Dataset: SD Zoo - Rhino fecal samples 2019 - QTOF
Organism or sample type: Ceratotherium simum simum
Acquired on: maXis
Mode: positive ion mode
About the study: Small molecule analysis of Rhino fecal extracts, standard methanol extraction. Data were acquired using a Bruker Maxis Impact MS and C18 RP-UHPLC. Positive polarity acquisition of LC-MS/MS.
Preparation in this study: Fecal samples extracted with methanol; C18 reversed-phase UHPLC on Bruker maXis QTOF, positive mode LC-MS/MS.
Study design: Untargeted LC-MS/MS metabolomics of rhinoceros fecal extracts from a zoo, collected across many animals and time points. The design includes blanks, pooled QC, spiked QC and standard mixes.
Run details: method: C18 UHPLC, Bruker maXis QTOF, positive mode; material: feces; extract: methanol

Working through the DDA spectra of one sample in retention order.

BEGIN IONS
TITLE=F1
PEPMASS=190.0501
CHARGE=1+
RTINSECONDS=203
89.038 9 C7H5+
116.050 82 C8H6N+ (C2H2O3 lost)
117.052 7
144.044 100 C9H6NO+ (CH2O2 lost)
145.048 9
162.055 64 C9H8NO2+ (CO lost)
163.059 6
END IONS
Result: Putatively Kynurenic acid (C10H7NO3, [M+H]+): OC(=O)c1cc(=O)c2ccccc2[nH]1. Compound class: Organoheterocyclic compounds / Quinolines and derivatives.

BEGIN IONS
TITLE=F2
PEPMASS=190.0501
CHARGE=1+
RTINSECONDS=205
89.039 10 C7H5+
116.050 70 C8H6N+ (C2H2O3 lost)
117.052 9
128.051 6
144.045 100 C9H6NO+ (CH2O2 lost)
145.048 11
146.061 3
162.055 76 C9H8NO2+ (CO lost)
163.060 9
END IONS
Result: [M+H]+ of Kynurenic acid (C10H7NO3); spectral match. O=C(O)c1cc(=O)c2ccccc2[nH]1. Class: Organoheterocyclic compounds / Quinolines and derivatives.

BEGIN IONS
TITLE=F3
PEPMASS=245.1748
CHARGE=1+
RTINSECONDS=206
81.070 13 C6H9+
91.054 9 C7H7+
93.070 32 C7H9+
95.086 13 C7H11+
105.071 13 C8H9+
107.051 8
107.086 100 C8H11+
108.090 9
109.102 20 C8H13+
119.086 22 C9H11+
121.101 32 C9H13+
131.083 7
133.102 12 C10H13+
135.114 12
139.108 6
149.096 8 C10H13O+ (C3H12O3 lost)
153.091 7
156.034 6
159.119 6
161.134 6
163.116 6
163.149 75 C12H19+ (CH6O4 lost)
164.154 9
166.127 7
167.106 9
171.102 7 C9H15O3+ (C4H10O lost)
191.144 11 C13H19O+ (3 H2O lost)
209.159 8
END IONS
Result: C13H25O4+; most likely C13H24O4 as [M+H]+. No structure assigned. Confidence 0.93.

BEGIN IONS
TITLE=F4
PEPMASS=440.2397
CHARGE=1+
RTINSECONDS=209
83.061 3
93.045 2
95.061 8 C5H7N2+
110.071 39 C5H8N3+
111.074 3
112.088 4
113.071 3
156.077 10 C6H10N3O2+
210.087 4 C9H12N3O3+
256.095 2
358.208 2
361.216 2
367.223 4
376.224 8 C20H30N3O4+ (CH2O2 + H2O lost)
377.209 3
379.225 6 C20H31N2O5+ (CH3NO2 lost)
394.234 100 C20H32N3O5+ (CH2O2 lost)
395.236 27
396.245 9
397.247 2
422.228 2
438.246 2
440.239 99 C21H34N3O7+ precursor
END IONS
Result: C21H34N3O7+; most likely C21H33N3O7 as [M+H]+. No structure assigned. Confidence 0.85.

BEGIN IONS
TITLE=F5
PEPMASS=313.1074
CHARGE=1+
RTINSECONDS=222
107.049 12 C7H7O+
145.065 8 C10H9O+
173.060 16 C11H9O2+
179.086 11 C14H11+
182.072 4
193.102 4 C15H13+
197.096 9 C14H13O+
203.085 5 C16H11+
207.081 24 C15H11O+
208.084 4
210.068 12 C14H10O2+•
211.073 5
221.096 44 C16H13O+ (C2H4O4 lost)
222.100 8
223.075 4
225.091 53 C15H13O2+ (C3H4O3 lost)
226.095 6
231.081 5 C17H11O+ (CH6O4 lost)
235.075 3
239.107 8 C16H15O2+ (C2H2O3 lost)
249.091 69 C17H13O2+ (CH2O2 + H2O lost)
250.094 12
253.086 5 C16H13O3+ (C2H4O2 lost)
267.101 100 C17H15O3+ (CH2O2 lost)
268.105 17
277.087 24 C18H13O3+ (2 H2O lost)
295.097 25 C18H15O4+ (H2O lost)
296.100 3
END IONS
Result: Ion formula C18H17O5+; adduct and structure open. Confidence 1.00.

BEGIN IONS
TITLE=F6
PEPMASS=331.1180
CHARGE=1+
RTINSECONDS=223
107.049 8 C7H7O+
119.049 2
131.049 3
145.065 6 C10H9O+
173.060 9 C11H9O2+
179.085 7 C14H11+
193.102 3
197.096 6 C14H13O+
203.086 3
207.080 16 C15H11O+
210.068 9
211.075 3
221.096 34 C16H13O+
222.099 6
223.075 3
225.091 55 C15H13O2+
226.094 8
231.082 2
239.107 7 C16H15O2+ (C2H4O4 lost)
249.091 54 C17H13O2+ (CH6O4 lost)
250.094 8
253.086 3
267.101 100 C17H15O3+ (CH2O2 + H2O lost)
268.106 15
277.086 14 C18H13O3+ (3 H2O lost)
278.089 3
295.096 24
296.100 4
END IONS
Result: C18H19O6+; most likely C18H18O6 as [M+H]+. No structure assigned. Confidence 1.00.

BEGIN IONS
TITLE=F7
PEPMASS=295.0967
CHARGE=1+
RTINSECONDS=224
107.049 13 C7H7O+
145.066 6 C10H9O+
147.044 3
173.060 15 C11H9O2+
179.087 8 C14H11+
182.074 4
193.102 3
197.097 10 C14H13O+ (C4H2O3 lost)
203.086 4 C16H11+ (C2H4O4 lost)
207.080 16 C15H11O+ (C3H4O3 lost)
208.087 4
210.068 14 C14H10O2+•
211.075 4
221.097 37 C16H13O+ (C2H2O3 lost)
222.100 8
225.091 48 C15H13O2+ (C3H2O2 lost)
226.094 6
231.083 5
234.068 4
239.107 8 C16H15O2+ (C2O2 lost)
249.091 59 C17H13O2+ (CH2O2 lost)
250.094 17
253.087 5 C16H13O3+ (C2H2O lost)
267.102 100 C17H15O3+ (CO lost)
268.104 14
277.087 29 C18H13O3+ (H2O lost)
278.086 4
295.095 28 C18H15O4+ precursor
END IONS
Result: Ion formula C18H15O4+; adduct and structure open. Confidence 1.00.

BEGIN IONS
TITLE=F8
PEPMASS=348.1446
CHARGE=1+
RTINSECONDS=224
100.076 7
107.050 5 C7H7O+
143.085 3
145.064 7
173.061 4
195.079 4
207.081 12 C15H11O+
221.098 23 C16H13O+
222.098 4
225.092 38 C15H13O2+
226.096 7
233.164 3
239.103 6
241.083 4
249.092 52 C17H13O2+ (CH9NO4 lost)
250.093 6
250.145 4
253.084 5
267.102 100 C17H15O3+ (CH7NO3 lost)
268.106 14
277.085 10
285.112 9 C17H17O4+ (CH5NO2 lost)
288.159 12
295.097 62 C18H15O4+ (2 H2O + NH3 lost)
296.102 14
317.104 3
332.186 5
343.086 9
END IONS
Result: C18H22NO6+; most likely C18H18O6 as [M+NH4]+. No structure assigned. Confidence 0.97.

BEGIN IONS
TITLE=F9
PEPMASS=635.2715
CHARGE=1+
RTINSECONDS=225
122.060 4
140.071 28 C7H10NO2+
148.076 22 C9H10NO+
149.079 3
245.128 2
269.127 2
287.139 40 C16H19N2O3+
288.143 7
303.134 8 C16H19N2O4+
304.138 2
305.150 100 C16H21N2O4+
306.154 17
307.158 2
313.115 2
321.145 8 C16H21N2O5+
408.192 5 C23H26N3O4+
409.198 2
418.178 2
432.192 2
450.203 22 C25H28N3O5+
451.209 15 C22H31N2O8+
452.215 5
476.181 5
477.189 5 C23H29N2O9+
478.195 2
591.283 11 C32H39N4O7+ (CO2 lost)
592.285 6
617.258 4
END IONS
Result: C33H39N4O9+; most likely C33H38N4O9 as [M+H]+. No structure assigned. Class: Tetrapyrroles and derivatives. Confidence 0.94.

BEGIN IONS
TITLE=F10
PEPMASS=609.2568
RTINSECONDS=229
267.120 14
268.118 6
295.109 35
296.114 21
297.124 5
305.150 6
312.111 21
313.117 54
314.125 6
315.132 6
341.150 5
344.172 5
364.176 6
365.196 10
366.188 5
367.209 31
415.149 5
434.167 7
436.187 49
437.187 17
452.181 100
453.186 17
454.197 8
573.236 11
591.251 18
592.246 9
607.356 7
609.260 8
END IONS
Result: No confident match or formula.

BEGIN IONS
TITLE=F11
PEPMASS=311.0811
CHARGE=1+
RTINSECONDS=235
92.050 17 C6H6N+
108.045 45 C6H6NO+
109.048 3
127.050 5 C5H7N2O2+
141.053 4
154.061 11 C6H8N3O2+
155.069 6
156.011 36 C6H6NO2S+
156.077 100 C6H10N3O2+
157.015 2
157.048 2
157.080 7
173.059 10 C9H7N3O+•
218.023 8 C6H8N3O4S+ (C6H7N lost)
230.080 5
245.103 11 C12H13N4O2+ (H2O2S lost)
311.081 13 C12H15N4O4S+ precursor
END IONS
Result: Ion formula C12H15N4O4S+; adduct and structure open. Class: Benzene and substituted derivatives. Confidence 1.00.

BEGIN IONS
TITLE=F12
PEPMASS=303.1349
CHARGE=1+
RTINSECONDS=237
81.070 12 C6H9+
103.057 10
107.086 12 C8H11+
111.082 9
121.067 10
122.061 15 C7H8NO+
124.074 10
133.101 10 C10H13+
147.118 10 C11H15+
172.110 9
186.128 15 C13H16N+
199.049 11
200.104 10
201.110 12
212.108 14 C14H14NO+ (C2H5NO3 lost)
213.066 13 C12H9N2O2+ (C4H10O2 lost)
214.120 21
215.083 31 C12H11N2O2+ (C4H8O2 lost)
227.083 10 C13H11N2O2+ (C3H8O2 lost)
228.089 21 C13H12N2O2+•
229.133 31
242.105 18 C14H14N2O2+•
243.112 30
244.114 9
257.130 100 C15H17N2O2+ (CH2O2 lost)
285.125 20
286.181 12
288.196 9
END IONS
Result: C16H19N2O4+; most likely C16H18N2O4 as [M+H]+. No structure assigned. Confidence 0.91.
Structure candidates for C16H18N2O4 [M+H]+, most likely first: C=CC1=C(C)C(=O)NC1=CC1=C(C)C(CCC(=O)O)C(=O)N1, p=0.14; C=CC1=C(C)C(=CC2=C(C)C(CCC(=O)O)C(=O)N2)NC1=O, p=0.13; something else, p=0.73

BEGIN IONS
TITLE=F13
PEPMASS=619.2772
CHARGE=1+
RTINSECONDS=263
122.060 7 C7H8NO+
140.071 42 C7H10NO2+
148.076 59 C9H10NO+
287.139 100 C16H19N2O3+
288.142 22
289.155 91 C16H21N2O3+
289.943 7
290.157 15
295.151 7 C11H23N2O7+
331.956 9
392.198 10 C23H26N3O3+
393.970 14
413.975 9
415.977 8
434.208 37 C25H28N3O4+
435.214 31 C22H31N2O7+
436.219 10
455.986 12
460.187 15 C26H26N3O5+
461.191 20
475.993 15
477.989 29
540.007 69
541.010 9
558.017 20
575.284 20
576.294 9
601.267 10 C33H37N4O7+ (H2O lost)
END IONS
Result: C33H39N4O8+; most likely C33H38N4O8 as [M+H]+. No structure assigned. Class: Tetrapyrroles and derivatives. Confidence 0.92.
Structure candidates for C33H38N4O8 [M+H]+, most likely first: C=CC1=C(C)C(Cc2[nH]c(C3c4[nH]c(CC5NC(=O)C(C)=C5CCO)c(C)c4C(=O)C3C(=O)O)c(CCC(=O)O)c2C)NC1=O (in silico), p=0.20; something else, p=0.80

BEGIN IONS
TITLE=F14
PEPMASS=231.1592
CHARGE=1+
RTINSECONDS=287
67.056 6
69.071 12
77.039 6 C6H5+
79.054 18 C6H7+
81.070 27 C6H9+
83.086 42 C6H11+
91.055 18 C7H7+
93.071 51 C7H9+
95.087 22 C7H11+
97.065 30 C6H9O+
97.100 10
105.070 6 C8H9+
107.084 59
108.086 5
109.102 13 C8H13+
111.081 27 C7H11O+
117.070 10 C9H9+
119.085 8 C9H11+
121.102 30 C9H13+
123.118 6
125.096 8 C8H13O+
131.086 22 C10H11+
133.102 6 C10H13+ (C2H10O4 lost)
135.118 13 C10H15+ (C2H8O4 lost)
149.133 100 C11H17+ (CH6O4 lost)
150.133 5
159.117 13 C12H15+ (H8O4 lost)
167.142 16
END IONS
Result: C12H23O4+; most likely C12H22O4 as [M+H]+. No structure assigned. Class: Fatty Acyls. Confidence 0.95.

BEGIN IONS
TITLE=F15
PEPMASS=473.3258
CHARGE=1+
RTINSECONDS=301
95.086 8 C7H11+
119.086 17 C9H11+
121.101 15 C9H13+
133.102 13 C10H13+
135.117 8 C10H15+
145.102 22 C11H13+
147.118 15 C11H15+
149.133 9 C11H17+
159.117 17 C12H15+
161.132 14 C12H17+
163.148 9 C12H19+
171.118 7 C13H15+
173.133 22 C13H17+
175.148 28 C13H19+
177.164 100 C13H21+
178.167 10
185.133 12 C14H17+
187.148 36 C14H19+
189.164 27 C14H21+
199.149 16 C15H19+
201.164 11 C15H21+
203.144 7 C14H19O+
205.158 11
233.154 17 C15H21O2+
409.311 7 C28H41O2+ (CH2O2 + H2O lost)
411.324 8
455.315 13
473.323 15 C29H45O5+ precursor
END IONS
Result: Ion formula C29H45O5+; adduct and structure open. Confidence 0.95.

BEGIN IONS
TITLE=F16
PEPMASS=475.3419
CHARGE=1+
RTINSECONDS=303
95.086 11 C7H11+
105.069 5 C8H9+
107.085 7 C8H11+
109.102 6 C8H13+
119.086 16 C9H11+
121.101 15 C9H13+
131.086 6 C10H11+
133.102 11 C10H13+
135.117 7 C10H15+
145.101 18 C11H13+
147.117 12 C11H15+
149.133 8 C11H17+
159.117 14 C12H15+
161.134 9 C12H17+
163.148 6 C12H19+
171.117 4 C13H15+
173.133 19 C13H17+
175.149 19 C13H19+
177.164 100 C13H21+
178.167 14
185.133 9 C14H17+
187.148 17 C14H19+
189.164 21 C14H21+
199.148 11 C15H19+
201.164 9 C15H21+
203.178 4
205.159 4 C14H21O+
231.137 5
END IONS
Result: C29H47O5+; most likely C29H46O5 as [M+H]+. No structure assigned. Confidence 0.93.

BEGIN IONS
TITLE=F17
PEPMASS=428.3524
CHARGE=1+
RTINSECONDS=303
105.069 4 C8H9+
107.087 6
112.076 7 C6H10NO+
119.087 7 C9H11+
121.100 8
133.102 9 C10H13+
135.117 6 C10H15+
136.062 5
145.100 5
147.117 13 C11H15+
149.131 5
157.100 4
159.118 8 C12H15+
160.121 4
161.132 6 C12H17+
173.131 5
175.150 13
177.129 5 C12H17O+
177.163 4 C13H21+
185.132 7 C14H17+
187.149 7 C14H19+
189.164 7 C14H21+
199.147 4
220.169 3 C14H22NO+
312.233 8 C21H30NO+
330.245 4
410.344 9 C28H44NO+ (H2O lost)
428.352 100 C28H46NO2+ precursor
END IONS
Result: Ion formula C28H46NO2+; adduct and structure open. Confidence 0.93.

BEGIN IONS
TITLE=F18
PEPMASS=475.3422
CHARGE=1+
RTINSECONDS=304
95.086 13 C7H11+
107.086 10 C8H11+
109.101 7 C8H13+
119.086 16 C9H11+
121.102 13 C9H13+
133.102 11 C10H13+
135.116 9
145.101 20 C11H13+
147.117 19 C11H15+
149.132 10 C11H17+
157.102 7 C12H13+
159.117 14 C12H15+
161.131 10
163.149 8 C12H19+
171.118 6 C13H15+
173.132 23 C13H17+
175.148 21 C13H19+
177.164 100 C13H21+
178.167 14
185.132 12 C14H17+
187.148 20 C14H19+
189.165 14 C14H21+
199.148 12 C15H19+
201.164 13 C15H21+
203.144 7 C14H19O+
217.158 7 C15H21O+
231.139 7 C15H19O2+
473.324 7
END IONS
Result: C29H47O5+; most likely C29H46O5 as [M+H]+. No structure assigned. Confidence 0.93.

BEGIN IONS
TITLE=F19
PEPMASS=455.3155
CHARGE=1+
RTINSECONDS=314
107.086 21 C8H11+
109.102 25 C8H13+
119.084 25
121.101 27 C9H13+
135.117 28 C10H15+
143.087 22 C11H11+
145.102 67 C11H13+
147.118 48 C11H15+
149.132 27 C11H17+
157.102 36 C12H13+
159.118 100 C12H15+
161.132 28 C12H17+
163.148 21 C12H19+
171.116 23
173.133 84 C13H17+
175.148 59 C13H19+
177.166 25
183.116 18 C14H15+
185.133 86 C14H17+
187.149 75 C14H19+
189.162 21
191.143 38 C13H19O+
199.148 43
201.164 47 C15H21+
203.143 17
205.157 26
217.157 27
391.297 23
END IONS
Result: Ion formula C29H43O4+; adduct and structure open. Confidence 1.00.

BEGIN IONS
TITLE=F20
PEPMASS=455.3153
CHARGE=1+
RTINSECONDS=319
95.086 51 C7H11+
105.070 39 C8H9+
107.085 41 C8H11+
119.085 100 C9H11+
121.102 95 C9H13+
131.086 32 C10H11+
133.103 36
135.119 62
145.102 44 C11H13+
147.117 60 C11H15+
149.133 31 C11H17+
158.116 35
159.118 57
161.133 49 C12H17+
171.116 50
173.132 66 C13H17+
175.147 64
177.164 43 C13H21+
185.134 64 C14H17+
187.150 97
189.163 33
199.149 68 C15H19+
201.164 65 C15H21+
203.143 30 C14H19O+
203.179 34
219.139 40 C14H19O2+
233.154 29 C15H21O2+
393.317 39 C28H41O+ (CH2O3 lost)
END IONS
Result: Ion formula C29H43O4+; adduct and structure open. Confidence 1.00.

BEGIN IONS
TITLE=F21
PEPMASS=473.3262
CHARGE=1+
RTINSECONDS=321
95.086 31 C7H11+
107.085 49 C8H11+
109.101 31 C8H13+
119.086 35 C9H11+
121.100 35
135.118 46 C10H15+
145.101 73 C11H13+
147.117 46 C11H15+
149.134 37 C11H17+
157.102 25 C12H13+
159.117 65 C12H15+
161.133 46 C12H17+
163.148 30 C12H19+
171.115 38
173.133 70 C13H17+
175.148 49 C13H19+
177.165 53 C13H21+
185.134 57 C14H17+
187.149 100 C14H19+
189.164 37 C14H21+
191.144 34 C13H19O+
199.147 30
201.163 39
205.159 33 C14H21O+
219.140 24
233.153 27 C15H21O2+
391.303 32
393.316 22 C28H41O+ (CH4O4 lost)
END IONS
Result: C29H45O5+; most likely C29H44O5 as [M+H]+. No structure assigned. Confidence 0.84.

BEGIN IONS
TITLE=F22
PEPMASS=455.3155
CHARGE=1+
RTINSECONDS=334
81.071 26 C6H9+
95.086 51 C7H11+
105.070 36 C8H9+
107.086 43 C8H11+
109.102 43 C8H13+
119.085 67 C9H11+
121.101 80 C9H13+
133.102 58 C10H13+
135.081 37 C9H11O+
135.117 27 C10H15+
145.101 51 C11H13+
147.117 55 C11H15+
149.134 32 C11H17+
159.117 53 C12H15+
161.132 89 C12H17+
163.149 29 C12H19+
173.133 100 C13H17+
175.148 54 C13H19+
177.164 77 C13H21+
185.133 56 C14H17+
187.148 66 C14H19+
189.163 89 C14H21+
191.180 30 C14H23+
203.179 49
219.138 49 C14H19O2+
231.138 28 C15H19O2+
233.154 44 C15H21O2+
455.318 22 C29H43O4+ precursor
END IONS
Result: Ion formula C29H43O4+; adduct and structure open. Confidence 1.00.
